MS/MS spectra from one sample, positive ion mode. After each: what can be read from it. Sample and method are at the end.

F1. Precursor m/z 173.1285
Top [>70%]: [100.0757 [C5H10NO+]]
Mid [10-30%]: [117.1022 [C5H13N2O+] 99.0917 [C5H11N2+]]
Low [<10%]: [173.1297 [C8H17N2O2+ (precursor)] 150.0140 86.0966 [C5H12N+] 84.0808 [C5H10N+]]
Call: C8H17N2O2+; most likely C8H16N2O2 as [M+H]+. No structure assigned. Likely class: Carboxylic acids and derivatives. Retention 0.6 min.
Ranked candidates for C8H16N2O2 [M+H]+: N-[2-(propanoylamino)ethyl]propanamide, CCC(=O)NCCNC(=O)CC: 52%; none of these: 48%

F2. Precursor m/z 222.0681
Top [>70%]: [205.0415 [C12H10ClO+]]
High [30-70%]: [177.0465 [C11H10Cl+]]
Mid [10-30%]: [142.0773 [C11H10+•]]
Low [<10%]: [170.0726 163.1224 163.0749 119.0489 [C8H7O+] 91.0546 [C7H7+]]
Call: Ion formula C12H13ClNO+; adduct and structure open. Likely class: Benzene and substituted derivatives. Retention 2.0 min.

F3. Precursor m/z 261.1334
Top [>70%]: [113.0597 [C6H9O2+] 71.0494 [C4H7O+]]
High [30-70%]: [131.0703 [C6H11O3+]]
Mid [10-30%]: [95.0490 [C6H7O+] 89.0235 [C3H5O3+]]
Low [<10%]: [67.0546 [C5H7+]]
Call: Tentative composition C12H21O6+. Retention 2.1 min.

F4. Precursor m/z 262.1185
Top [>70%]: [234.1239 [C12H16N3O2+]]
Mid [10-30%]: [262.1172 [C13H16N3O3+ (precursor)] 120.0809 [C8H10N+] 116.0706 [C5H10NO2+] 113.0709 [C5H9N2O+]]
Low [<10%]: [198.1491 70.0655 [C4H8N+]]
Call: Tentative composition C13H16N3O3+. Retention 2.3 min.

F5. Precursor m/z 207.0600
Top [>70%]: [207.0572 [C12H12ClO+ (precursor)] 125.0153 [C7H6Cl+]]
High [30-70%]: [179.0622 [C11H12Cl+]]
Mid [10-30%]: [189.0466 [C12H10Cl+] 165.0102 [C9H6ClO+] 163.0312 [C10H8Cl+] 138.9946 [C7H4ClO+] 67.0546 [C5H7+]]
Low [<10%]: [154.0778 153.0700 [C12H9+] 151.0310 [C9H8Cl+] 141.0102 [C7H6ClO+] 95.0492 [C6H7O+]]
Call: Ion formula C12H12ClO+; adduct and structure open. Retention 2.5 min.

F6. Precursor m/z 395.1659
Top [>70%]: [395.1636 [C19H27N2O5S+ (precursor)]]
High [30-70%]: [107.0492 [C7H7O+]]
Mid [10-30%]: [159.0590 [C6H11N2OS+] 142.0864 [C7H12NO2+] 132.0479 [C5H10NOS+] 99.0552 [C4H7N2O+]]
Low [<10%]: [378.2339 377.1920 261.1264 [C11H21N2O3S+] 260.7922 184.0968 [C9H14NO3+] 175.0535 165.9251 130.0863 [C6H12NO2+] 114.0371 [C5H8NS+] 88.0216 [C3H6NS+] 84.0806 [C5H10N+] 70.0653 [C4H8N+]]
Call: Ion formula C19H27N2O5S+; adduct and structure open. Retention 3.2 min.

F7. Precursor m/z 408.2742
Top [>70%]: [408.2748 [C23H38NO5+ (precursor)]]
Low [<10%]: [402.2729 278.2106 [C17H28NO2+] 170.0598 [C11H8NO+] 135.0801 [C9H11O+] 131.0850 [C10H11+] 107.0861 [C8H11+] 95.0858 [C7H11+] 84.0809 [C5H10N+] 81.0701 [C6H9+] 70.0655 [C4H8N+]]
Call: Tentative composition C23H38NO5+. Retention 3.6 min.

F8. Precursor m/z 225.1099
Top [>70%]: [225.1098 [C10H18NaO4+ (precursor)]]
Low [<10%]: [183.1177 183.0649 169.1011 155.0710 [C8H11O3+] 153.0254 105.0705 [C8H9+] 98.0104 95.0853 [C7H11+] 91.0543 [C7H7+] 81.0700 [C6H9+] 81.0336 [C5H5O+] 79.0543 [C6H7+] 74.8878 55.0549 [C4H7+]]
Call: C10H18NaO4+; most likely C10H18O4 as [M+Na]+. No structure assigned. Another ion of the same compound would help confirm this. Retention 4.1 min.

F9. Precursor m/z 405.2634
Top [>70%]: [387.2539 [C24H35O4+]]
High [30-70%]: [405.2688 369.2436 [C24H33O3+]]
Mid [10-30%]: [351.2326 [C24H31O2+] 147.1171 [C11H15+] 143.0858 [C11H11+] 121.1009 [C9H13+] 107.0854 [C8H11+] 107.0492 [C7H7O+] 95.0855 [C7H11+] 93.0702 [C7H9+] 81.0701 [C6H9+] 67.0546 [C5H7+]]
Low [<10%]: [197.1317 [C15H17+] 175.1109 [C12H15O+] 135.1172 [C10H15+] 133.1017 [C10H13+] 121.0647 [C8H9O+]]
Call: Ion formula C24H37O5+; adduct and structure open. Likely class: Steroids and steroid derivatives. Retention 4.1 min.

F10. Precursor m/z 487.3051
Top [>70%]: [487.2993]
High [30-70%]: [187.1481 [C14H19+] 185.1328 [C14H17+] 173.1326 [C13H17+] 161.1322 [C12H17+] 159.1172 [C12H15+] 149.0961 147.1171 [C11H15+] 145.1012 [C11H13+] 133.1016 [C10H13+] 121.1015 [C9H13+] 119.0856 [C9H11+] 107.0858 [C8H11+] 95.0856 [C7H11+]]
Mid [10-30%]: [171.1169 [C13H15+] 135.1168 [C10H15+] 105.0702 [C8H9+] 81.0701 [C6H9+]]
Call: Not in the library, but it fragments like ilexgeninA (CC1CCC2(C(=O)O)CCC3(C)C(=CCC4C5(C)CCC(O)C(C)(C(=O)O)C5CCC43C)C2C1(C)O) offset by -16.0313 = -CH4. Likely C29H42O6, observed as [M+H]+. Treat the relationship as a lead only. Retention 4.5 min.

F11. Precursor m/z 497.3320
Top [>70%]: [131.0703 [C6H11O3+] 59.0496 [C3H7O+]]
Mid [10-30%]: [103.0755 [C5H11O2+]]
Low [<10%]: [117.0912 [C6H13O2+]]
Call: Ion formula C24H49O10+; adduct and structure open. Retention 4.6 min.

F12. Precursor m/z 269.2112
Top [>70%]: [95.0858 [C7H11+] 81.0702 [C6H9+]]
High [30-70%]: [251.2016 [C16H27O2+] 251.1797 250.1787 159.1178 157.1013 143.0857 [C11H11+] 123.1171 [C9H15+] 109.1011 [C8H13+] 93.0704 [C7H9+] 55.0549 [C4H7+]]
Mid [10-30%]: [249.0087 227.1760 171.1169 [C13H15+] 105.0704 [C8H9+] 96.0897 83.0856 [C6H11+]]
Call: Ion formula C16H29O3+; adduct and structure open. Retention 4.7 min.

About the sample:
Organism: Mus musculus
Mass spectrometer: Q Exactive
Preparation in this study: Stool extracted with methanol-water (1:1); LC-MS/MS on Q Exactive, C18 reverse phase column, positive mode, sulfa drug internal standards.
Treatment: MV
Latitude and longitude as deposited: 42.06 N, 87.67 W
Material: stool
Extract: methanol-water (1:1)
Time: surgery
Strain: C57BL/6N
Sleep: sleep deprivation
Method: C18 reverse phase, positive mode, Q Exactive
Data set: ONR Primary - Stool
Tags: sleep, GNPS, ONR, Stool, Metabolomics
